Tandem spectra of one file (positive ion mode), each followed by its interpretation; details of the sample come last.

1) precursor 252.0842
57.0702 (12, C4H9+ loss of C6H6NNaO5), 81.0336 (44, C5H5O+ loss of C5H10NNaO4), 81.0700 (13, C6H9+ loss of C4H6NNaO5), 120.0576 (24, C8H8O+•), 123.1169 (15), 179.9746 (17), 191.0704 (11), 193.0497 (12, C10H9O4+ loss of H6NNaO), 205.0856 (11), 252.0845 (100, C10H15NNaO5+ (precursor))
Ion formula C10H15NNaO5+; adduct and structure open. This ion alone may not settle the call. Retention 2.1 min.

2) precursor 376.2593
57.0703 (7, C4H9+), 123.0440 (2, C7H7O2+), 209.1286 (5, C11H17N2O2+ loss of C10H17NO), 275.1754 (2, C16H23N2O2+ loss of C5H11NO), 292.2021 (5, C16H26N3O2+ loss of C5H8O), 293.1852 (7, C16H25N2O3+ loss of C5H9N), 302.1863 (13, C17H24N3O2+ loss of C4H10O), 303.1889 (1), 358.2483 (1, C21H32N3O2+ loss of H2O), 376.2594 (100, C21H34N3O3+ (precursor))
Ion formula C21H34N3O3+; adduct and structure open. Retention 5.5 min.

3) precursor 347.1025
86.0965 (2), 121.1012 (2), 182.0603 (8, C12H8NO+ loss of C8H7NO3), 228.0655 (17, C13H10NO3+ loss of C7H5NO), 254.0986 (5), 287.0162 (3), 307.1154 (6), 329.0919 (11, C20H13N2O3+ loss of H2O), 329.2089 (3), 347.1027 (100, C20H15N2O4+ (precursor))
Ion formula C20H15N2O4+; adduct and structure open. Retention 3.1 min.

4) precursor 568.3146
57.0702 (39, C4H9+), 89.0597 (100, C4H9O2+), 121.0649 (35, C8H9O+), 133.0860 (66, C6H13O3+), 165.0911 (33, C10H13O2+), 177.1124 (22, C8H17O4+), 277.2163 (29, C18H29O2+), 359.2065 (53, C18H31O7+), 471.3317 (80, C26H47O7+ loss of H3NO3S), 488.3580 (32, C26H50NO7+ loss of SO3)
Ion formula C26H50NO10S+; adduct and structure open. Class: Benzene and substituted derivatives. Retention 6.1 min.

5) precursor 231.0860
69.0337 (9, C4H5O+ loss of C6H10O5), 83.0492 (22, C5H7O+ loss of C5H8O5), 86.0965 (3), 93.0336 (6, C6H5O+ loss of C4H10O5), 111.0441 (100, C6H7O2+ loss of C4H8O4), 129.0547 (4, C6H9O3+ loss of C4H6O3), 151.0728 (12), 153.0547 (3, C8H9O3+ loss of C2H6O3), 171.0654 (4, C8H11O4+ loss of C2H4O2), 231.0842 (61, C10H15O6+ (precursor))
Level 3: related to the [M+H-H2O]+ ion of Quinic acid, O=C(O)C1(O)CC(O)C(O)C(O)C1, with +C3H4O (+56.0262 Da). That gives C10H15O6+. The scaffold is a hypothesis. Retention 0.5 min.

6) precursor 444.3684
60.0447 (100, C2H6NO+), 81.0699 (7, C6H9+), 95.0855 (6, C7H11+), 170.1176 (11, C9H16NO2+), 188.1282 (56, C9H18NO3+), 270.2792 (7, C17H36NO+ loss of C8H14O4), 282.2792 (43, C18H36NO+ loss of C7H14O4), 300.2897 (61, C18H38NO2+ loss of C7H12O3), 301.2930 (7), 444.3684 (95, C25H50NO5+ (precursor))
Ion formula C25H50NO5+; adduct and structure open. Retention 6.4 min.

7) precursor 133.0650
55.0183 (1, C3H3O+ loss of C6H6), 79.0544 (2, C6H7+ loss of C3H2O), 86.0966 (3), 91.0543 (3, C7H7+ loss of C2H2O), 103.0544 (1, C8H7+ loss of CH2O), 105.0700 (30, C8H9+ loss of CO), 106.0654 (1), 106.0734 (2), 115.0545 (1, C9H7+ loss of H2O), 133.0650 (100, C9H9O+ (precursor))
[M+H]+ of cinnamaldehyde (C9H8O); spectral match. O=CC=Cc1ccccc1. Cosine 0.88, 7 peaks. Retention 2.0 min.

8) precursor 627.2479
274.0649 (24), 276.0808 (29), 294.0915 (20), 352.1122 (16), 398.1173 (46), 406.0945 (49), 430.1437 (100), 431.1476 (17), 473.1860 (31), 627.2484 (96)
No confident match or formula. Retention 5.7 min.

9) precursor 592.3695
67.0544 (23, C5H7+), 81.0700 (41, C6H9+), 95.0856 (37, C7H11+), 109.1013 (31, C8H13+), 135.1170 (26, C10H15+), 243.2109 (37, C18H27+), 261.2216 (100, C18H29O+), 335.2582 (38, C21H35O3+), 353.2687 (48, C21H37O4+), 395.2789 (97, C23H39O5+ loss of C6H15NO6)
C29H54NO11+; most likely C29H50O11 as [M+NH4]+. No structure assigned. This ion alone may not settle the call. Retention 5.9 min.

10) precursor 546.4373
60.0447 (67, C2H6NO+), 74.0601 (5, C3H8NO+), 198.1490 (25, C11H20NO2+), 272.1858 (6, C14H26NO4+), 282.2791 (25, C18H36NO+), 290.1962 (59, C14H28NO5+), 300.2896 (28, C18H38NO2+), 332.1432 (7), 528.4264 (7, C30H58NO6+ loss of H2O), 546.4368 (100, C30H60NO7+ (precursor))
C30H60NO7+; most likely C30H59NO7 as [M+H]+. No structure assigned. Retention 6.4 min.

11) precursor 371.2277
87.0442 (4), 89.0598 (100, C4H9O2+), 90.0631 (2), 101.0599 (3), 111.0442 (2), 129.0547 (5, C6H9O3+), 133.0860 (57, C6H13O3+), 147.0653 (5, C6H11O4+), 177.1123 (16, C8H17O4+ loss of C8H18O5), 371.2273 (8, C16H35O9+ (precursor))
Ion formula C16H35O9+; adduct and structure open. Retention 2.7 min.

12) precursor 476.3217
57.0702 (33, C4H9+), 89.0597 (100, C4H9O2+), 121.0648 (37, C8H9O+), 133.0860 (70, C6H13O3+), 165.0911 (22, C10H13O2+), 177.1123 (22, C8H17O4+), 177.1277 (35, C12H17O+), 221.1541 (48, C14H21O2+), 265.1804 (17), 459.2954 (47, C24H43O8+ loss of NH3)
C24H46NO8+; most likely C24H42O8 as [M+NH4]+. No structure assigned. Retention 5.5 min.
Possible structures for C24H42O8 [M+NH4]+ (probability): CC(C)(C)c1ccc(OCCOCCOCCOCCOCCOCCOCCO)cc1 (in silico) 0.12 | CCC(C)c1ccc(OCCOCCOCCOCCOCCOCCOCCO)cc1 (in silico) 0.03 | other 0.85

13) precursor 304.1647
72.0809 (100, C4H10N+), 113.0598 (49), 132.0809 (9, C9H10N+ loss of C7H12N2O3), 135.0441 (10), 144.0808 (14, C10H10N+ loss of C6H12N2O3), 159.0917 (36, C10H11N2+ loss of C6H11NO3), 188.0707 (90, C11H10NO2+ loss of C5H12N2O), 205.0973 (81, C11H13N2O2+ loss of C5H9NO), 287.1390 (25, C16H19N2O3+ loss of NH3), 304.1656 (27, C16H22N3O3+ (precursor))
Formula C16H21N3O3, ion [M+H]+. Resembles Val-trp (CC(C)C(N)C(=O)NC(Cc1c[nH]c2ccccc12)C(=O)O) but not peak for peak; possibly an isomer. Retention 2.4 min.

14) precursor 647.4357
57.0702 (52, C4H9+), 87.0441 (22, C4H7O2+), 89.0597 (100, C4H9O2+), 121.0648 (20, C8H9O+), 133.0860 (61, C6H13O3+), 147.0805 (12, C10H11O+), 165.0911 (12, C10H13O2+), 177.1124 (17, C8H17O4+), 233.1901 (24, C16H25O+), 277.2162 (30, C18H29O2+)
Ion formula C34H63O11+; adduct and structure open. Retention 6.6 min.

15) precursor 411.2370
69.0701 (37, C5H9+), 85.0285 (87, C4H5O2+), 109.1013 (100, C8H13+), 145.1013 (35, C11H13+), 187.1483 (42, C14H19+), 343.1903 (40, C21H27O4+ loss of CH8O3), 359.1850 (52, C21H27O5+ loss of CH8O2), 377.1948 (59, C21H29O6+ loss of CH6O), 393.2277 (97, C22H33O6+ loss of H2O), 411.2355 (44, C22H35O7+ (precursor))
Ion formula C22H35O7+; adduct and structure open. Retention 4.9 min.

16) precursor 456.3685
60.0447 (80, C2H6NO+), 81.0700 (14, C6H9+), 84.0808 (73, C5H10N+), 95.0856 (15, C7H11+), 202.1439 (60, C10H20NO3+), 280.2636 (26, C18H34NO+ loss of C8H16O4), 298.2741 (34, C18H36NO2+ loss of C8H14O3), 314.2773 (23), 315.2798 (15), 456.3699 (100, C26H50NO5+ (precursor))
Best ion formula, uncertain: C26H50NO5+. Retention 6.3 min.

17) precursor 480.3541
60.0447 (20, C2H6NO+), 86.0601 (19, C4H8NO+), 105.0700 (21, C8H9+), 184.0970 (43, C9H14NO3+), 206.1025 (74, C8H16NO5+), 342.3000 (23, C20H40NO3+ loss of C4H10O5), 439.1995 (18), 444.3322 (37, C24H46NO6+ loss of 2 H2O), 462.3427 (100, C24H48NO7+ loss of H2O), 480.3537 (64, C24H50NO8+ (precursor))
C24H50NO8+; most likely C24H49NO8 as [M+H]+. No structure assigned. Retention 5.7 min.

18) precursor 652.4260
57.0702 (29, C4H9+), 87.0441 (22, C4H7O2+), 89.0597 (100, C4H9O2+), 121.0648 (22, C8H9O+), 133.0860 (66, C6H13O3+), 147.0805 (14, C10H11O+), 177.1123 (23, C8H17O4+), 177.1277 (29, C12H17O+), 221.1543 (37, C14H21O2+), 265.1812 (10)
C32H62NO12+; most likely C32H58O12 as [M+NH4]+. No structure assigned. Retention 5.6 min.
Possible structures for C32H58O12 [M+NH4]+ (probability): CC(C)(C)c1ccc(OCCOCCOCCOCCOCCOCCOCCOCCOCCOCCOCCO)cc1 (in silico) 0.22 | other 0.78

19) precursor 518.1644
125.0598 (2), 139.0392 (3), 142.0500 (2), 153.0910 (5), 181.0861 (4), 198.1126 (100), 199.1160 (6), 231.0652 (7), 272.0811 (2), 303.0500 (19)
Unknown. Retention 4.1 min.

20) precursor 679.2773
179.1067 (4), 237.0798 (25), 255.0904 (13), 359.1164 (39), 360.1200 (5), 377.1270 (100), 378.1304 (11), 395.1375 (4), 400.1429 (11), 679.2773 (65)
No annotation. Retention 4.5 min.

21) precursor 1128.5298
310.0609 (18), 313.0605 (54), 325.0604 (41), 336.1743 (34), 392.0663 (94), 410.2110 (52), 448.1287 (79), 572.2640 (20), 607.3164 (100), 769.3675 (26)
Unknown. Retention 6.4 min.

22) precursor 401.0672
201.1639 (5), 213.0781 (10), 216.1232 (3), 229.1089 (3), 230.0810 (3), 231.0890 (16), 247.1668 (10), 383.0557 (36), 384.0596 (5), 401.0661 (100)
Unknown. Retention 0.6 min.

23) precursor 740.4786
57.0702 (31, C4H9+), 87.0441 (28, C4H7O2+), 89.0598 (100, C4H9O2+), 121.0649 (22, C8H9O+), 131.0704 (11, C6H11O3+), 133.0861 (66, C6H13O3+), 147.0806 (14, C10H11O+), 177.1124 (21, C8H17O4+), 177.1278 (29, C12H17O+), 221.1544 (34, C14H21O2+)
C36H70NO14+; most likely C36H66O14 as [M+NH4]+. No structure assigned. Retention 5.6 min.
Possible structures for C36H66O14 [M+NH4]+ (probability): CC(C)(C)c1ccc(OCCOCCOCCOCCOCCOCCOCCOCCOCCOCCOCCOCCOCCO)cc1 (in silico) 0.16 | CCCCc1ccc(OCCOCCOCCOCCOCCOCCOCCOCCOCCOCCOCCOCCOCCO)cc1 0.07 | other 0.77

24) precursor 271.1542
62.0603 (5), 89.0597 (51, C4H9O2+ loss of C10H14O3), 93.0699 (17, C7H9+ loss of C7H14O5), 121.0648 (100, C8H9O+ loss of C6H14O4), 122.0681 (4), 133.0860 (17, C6H13O3+ loss of C8H10O2), 147.0804 (5, C10H11O+ loss of C4H12O4), 165.0910 (30, C10H13O2+ loss of C4H10O3), 209.1172 (5, C12H17O3+ loss of C2H6O2), 271.1541 (8, C14H23O5+ (precursor))
Ion formula C14H23O5+; adduct and structure open. Possibly formed in the source. Retention 6.7 min.

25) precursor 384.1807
97.0648 (2), 156.1020 (2), 168.1019 (100, C9H14NO2+), 169.1054 (6), 175.0754 (7, C11H11O2+), 243.1358 (2), 245.1513 (10), 342.1699 (14, C20H24NO4+ loss of C2H2O), 343.1735 (2), 384.1836 (4, C22H26NO5+ (precursor))
Best ion formula, uncertain: C22H26NO5+. This ion alone may not settle the call. Retention 4.9 min.

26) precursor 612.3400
57.0702 (45, C4H9+), 89.0597 (100, C4H9O2+), 121.0648 (31, C8H9O+), 133.0860 (76, C6H13O3+), 165.0910 (29, C10H13O2+), 233.1901 (28, C16H25O+), 277.2162 (38, C18H29O2+), 403.2325 (31, C20H35O8+), 515.3578 (76, C28H51O8+ loss of H3NO3S), 532.3848 (57, C28H54NO8+ loss of SO3)
Ion formula C28H54NO11S+; adduct and structure open. Retention 6.2 min.

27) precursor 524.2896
57.0702 (36, C4H9+), 89.0597 (74, C4H9O2+), 121.0648 (41, C8H9O+), 133.0860 (55, C6H13O3+), 165.0911 (34, C10H13O2+), 209.1171 (14, C12H17O3+), 277.2167 (12, C18H29O2+), 315.1801 (100, C16H27O6+), 427.3053 (81, C24H43O6+ loss of H3NO3S), 444.3317 (19, C24H46NO6+ loss of SO3)
C24H46NO9S+; most likely C24H42O9S as [M+NH4]+. No structure assigned. Retention 6.1 min.
Possible structures for C24H42O9S [M+NH4]+ (probability): CC(C)(C)CC(C)(C)c1ccc(OCCOCCOCCOCCOCCOS(=O)(=O)O)cc1 (in silico) 0.21 | other 0.79

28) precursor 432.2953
57.0702 (33, C4H9+), 89.0597 (100, C4H9O2+), 121.0648 (42, C8H9O+), 133.0860 (64, C6H13O3+), 165.0911 (28, C10H13O2+), 177.1122 (19, C8H17O4+), 177.1277 (33, C12H17O+), 221.1539 (50, C14H21O2+), 392.0665 (79), 415.2690 (59, C22H39O7+ loss of NH3)
C22H42NO7+; most likely C22H38O7 as [M+NH4]+. No structure assigned. Retention 5.5 min.
Possible structures for C22H38O7 [M+NH4]+ (probability): CC(C)(C)c1ccc(OCCOCCOCCOCCOCCOCCO)cc1 (in silico) 0.13 | other 0.87

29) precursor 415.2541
58.0654 (3), 87.0441 (5, C4H7O2+), 89.0597 (100, C4H9O2+), 123.1169 (10), 133.0860 (56, C6H13O3+), 159.0652 (4), 177.1122 (14, C8H17O4+), 202.1075 (17), 216.1231 (22), 415.2546 (4, C18H39O10+ (precursor))
[M+H]+ of C18H38O10. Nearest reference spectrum Nonaethylene glycol, OCCOCCOCCOCCOCCOCCOCCOCCOCCO; the fit is partial, so an isomer is as likely. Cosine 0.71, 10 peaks. Retention 2.9 min.

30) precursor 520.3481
57.0702 (32, C4H9+), 89.0597 (100, C4H9O2+), 121.0649 (27, C8H9O+), 133.0860 (70, C6H13O3+), 147.0805 (15, C10H11O+), 165.0912 (18, C10H13O2+), 177.1122 (21, C8H17O4+), 177.1276 (35, C12H17O+), 221.1542 (51, C14H21O2+), 503.3217 (30, C26H47O9+ loss of NH3)
C26H50NO9+; most likely C26H46O9 as [M+NH4]+. No structure assigned. Retention 5.5 min.

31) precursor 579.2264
109.1012 (5, C8H13+), 307.0135 (69), 334.0740 (6), 335.0084 (38), 363.0761 (16), 391.0709 (100), 392.0755 (15), 409.0816 (5, C17H10FN8O4+ loss of C11H19F), 432.0975 (21, C21H13FN6O4+•), 579.2275 (33, C28H29F2N8O4+ (precursor))
Formula only (level 4): ion C28H29F2N8O4+; adduct uncertain. Retention 5.2 min.

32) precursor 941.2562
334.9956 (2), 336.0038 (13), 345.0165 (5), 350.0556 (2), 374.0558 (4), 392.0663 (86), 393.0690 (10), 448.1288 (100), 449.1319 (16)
Unknown. Retention 5.2 min.

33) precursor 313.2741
57.0338 (30, C3H5O+), 57.0702 (100, C4H9+), 67.0544 (18, C5H7+), 69.0700 (23, C5H9+), 71.0856 (81, C5H11+), 81.0699 (35, C6H9+), 83.0855 (32, C6H11+), 85.1012 (56, C6H13+), 95.0855 (52, C7H11+), 109.1012 (29, C8H13+)
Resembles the [M+H-H2O]+ spectrum of MG 14:0 (m/z 285.2424); the precursor differs by +C2H4. Ion formula C19H37O3+. Probably C2H4 more (chain two carbons longer, or two methyls); the site is not known. Treat the relationship as a lead only. Retention 6.4 min.

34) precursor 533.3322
67.0544 (23, C5H7+), 81.0699 (37, C6H9+), 95.0856 (37, C7H11+), 109.1012 (25, C8H13+), 121.1012 (21), 135.1168 (20, C10H15+), 243.2108 (27, C18H27+), 261.2214 (72, C18H29O+), 335.2580 (23, C21H35O3+ loss of C6H14O7), 353.2686 (100, C21H37O4+ loss of C6H12O6)
C27H49O10+; most likely C27H48O10 as [M+H]+. No structure assigned. Class: Fatty Acyls. Retention 5.2 min.

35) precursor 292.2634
60.0447 (13, C2H6NO+), 81.0699 (23, C6H9+), 86.0601 (43, C4H8NO+), 93.0699 (10, C7H9+ loss of C12H25NO), 95.0856 (15, C7H11+ loss of C12H23NO), 121.1012 (9), 135.1169 (8, C10H15+ loss of C9H19NO), 257.0809 (16), 274.2531 (11, C19H32N+ loss of H2O), 292.2636 (100, C19H34NO+ (precursor))
Ion formula C19H34NO+; adduct and structure open. Retention 5.8 min.

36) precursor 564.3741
57.0702 (31, C4H9+), 87.0441 (16, C4H7O2+), 89.0597 (100, C4H9O2+), 121.0648 (27, C8H9O+), 133.0860 (67, C6H13O3+), 147.0805 (15, C10H11O+), 177.1123 (23, C8H17O4+), 177.1277 (32, C12H17O+), 221.1542 (45, C14H21O2+), 547.3481 (22, C28H51O10+ loss of NH3)
C28H54NO10+; most likely C28H50O10 as [M+NH4]+. No structure assigned. Retention 5.5 min.
Possible structures for C28H50O10 [M+NH4]+ (probability): CC(C)(C)c1ccc(OCCOCCOCCOCCOCCOCCOCCOCCOCCO)cc1 (in silico) 0.14 | other 0.86

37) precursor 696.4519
57.0702 (31, C4H9+), 87.0441 (25, C4H7O2+), 89.0597 (100, C4H9O2+), 121.0648 (22, C8H9O+), 131.0704 (11, C6H11O3+), 133.0860 (65, C6H13O3+), 147.0805 (14, C10H11O+), 177.1123 (21, C8H17O4+), 177.1277 (30, C12H17O+), 221.1542 (36, C14H21O2+)
C34H66NO13+; most likely C34H62O13 as [M+NH4]+. No structure assigned. Class: Benzene and substituted derivatives. Retention 5.6 min.
Possible structures for C34H62O13 [M+NH4]+ (probability): CC(C)(C)c1ccc(OCCOCCOCCOCCOCCOCCOCCOCCOCCOCCOCCOCCO)cc1 (in silico) 0.19 | Cc1ccc(C(C)C)c(OCCOCCOCCOCCOCCOCCOCCOCCOCCOCCOCCOCCO)c1 0.04 | other 0.77

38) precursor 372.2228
73.0285 (78, C3H5O2+), 89.0597 (100, C4H9O2+), 101.0597 (14, C5H9O2+), 111.0441 (13, C6H7O2+), 129.0546 (23, C6H9O3+), 133.0859 (68, C6H13O3+), 147.0652 (30, C6H11O4+), 177.1122 (21, C8H17O4+ loss of C7H17NO5), 327.2012 (40, C14H31O8+ loss of CH3NO), 355.1963 (13, C15H31O9+ loss of NH3)
C15H34NO9+; most likely C15H30O9 as [M+NH4]+. No structure assigned. Class: Carboxylic acids and derivatives. Retention 2.9 min.
Possible structures for C15H30O9 [M+NH4]+ (probability): O=COCCOCCOCCOCCOCCOCCOCCO (in silico) 0.22 | O=C(O)CCOCCOCCOCCOCCOCCOCCO 0.05 | other 0.73

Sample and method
Organism: Alternaria
Instrument: Q Exactive
Material: fungal culture extract
Time: 3 weeks
Method: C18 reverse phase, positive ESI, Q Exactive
Extract: ethyl acetate
Project: Chemical and Genetic Fungal Diversity
Repository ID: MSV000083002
